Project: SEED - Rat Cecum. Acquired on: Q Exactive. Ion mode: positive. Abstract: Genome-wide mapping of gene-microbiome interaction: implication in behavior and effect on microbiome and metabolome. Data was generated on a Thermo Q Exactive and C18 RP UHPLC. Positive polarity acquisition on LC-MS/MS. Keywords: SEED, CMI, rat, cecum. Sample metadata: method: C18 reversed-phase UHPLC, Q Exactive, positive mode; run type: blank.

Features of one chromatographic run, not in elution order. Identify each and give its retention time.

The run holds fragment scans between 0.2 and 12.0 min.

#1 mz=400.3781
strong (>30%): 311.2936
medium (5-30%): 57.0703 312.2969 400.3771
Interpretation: Ion formula C24H50NO3+; adduct and structure open. It comes off at 640 s.
Ranked candidates for C24H50NO3 [M]+: 2-hydroxyethyl-dimethyl-(2-octadecanoyloxyethyl)azanium, CCCCCCCCCCCCCCCCCC(=O)OCC[N+](C)(C)CCO, p=25% | none of these, p=75%

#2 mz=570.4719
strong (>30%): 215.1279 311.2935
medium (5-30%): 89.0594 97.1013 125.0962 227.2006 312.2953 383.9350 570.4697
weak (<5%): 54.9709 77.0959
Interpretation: Precursor ion composition C33H64NO6+; no structure assigned. It comes off at 637 s.

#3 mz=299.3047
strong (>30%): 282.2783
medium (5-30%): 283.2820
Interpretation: Ion formula C18H39N2O+; adduct and structure open. It comes off at 337 s.

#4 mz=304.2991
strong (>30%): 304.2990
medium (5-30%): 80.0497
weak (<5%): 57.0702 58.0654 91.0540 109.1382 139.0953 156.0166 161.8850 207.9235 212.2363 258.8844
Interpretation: Cetylpyridinium, CCCCCCCCCCCCCCCC[n+]1ccccc1 or a close isomer (C21H38N, [M]+). It comes off at 640 s.
Ranked candidates for C21H38N [M]+: Cetylpyridinium, CCCCCCCCCCCCCCCC[n+]1ccccc1, p=91% | none of these, p=9%

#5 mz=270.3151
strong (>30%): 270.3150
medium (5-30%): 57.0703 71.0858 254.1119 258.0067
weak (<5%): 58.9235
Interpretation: Ion formula C18H40N+; adduct and structure open. Class: Organonitrogen compounds. It comes off at 631 s.

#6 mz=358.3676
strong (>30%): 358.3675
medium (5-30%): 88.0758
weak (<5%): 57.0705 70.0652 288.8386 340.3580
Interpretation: Ion formula C22H48NO2+; adduct and structure open. It comes off at 622 s.

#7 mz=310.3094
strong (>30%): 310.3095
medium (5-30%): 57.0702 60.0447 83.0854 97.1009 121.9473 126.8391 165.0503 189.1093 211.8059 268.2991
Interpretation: Ion formula C20H40NO+; adduct and structure open. It comes off at 341 s.
Ranked candidates for C20H39NO [M+H]+: N-[(Z)-octadec-9-enyl]acetamide, CCCCCCCCC=CCCCCCCCCNC(C)=O, p=20% | none of these, p=80%

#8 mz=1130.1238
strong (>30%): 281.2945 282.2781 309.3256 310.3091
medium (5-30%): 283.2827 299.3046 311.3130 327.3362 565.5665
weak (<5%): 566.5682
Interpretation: Ion formula C72H145N4O4+; adduct and structure open. It comes off at 692 s.
Ranked candidates for C36H72N2O2 [2M+H]+: N-[2-(hexadecanoylamino)ethyl]octadecanamide, CCCCCCCCCCCCCCCCCC(=O)NCCNC(=O)CCCCCCCCCCCCCCC, p=30% | none of these, p=70%

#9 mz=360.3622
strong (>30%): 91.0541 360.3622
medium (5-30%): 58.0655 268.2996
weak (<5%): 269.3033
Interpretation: Ion formula C25H46N+; adduct and structure open. Class: Benzene and substituted derivatives. It comes off at 633 s.
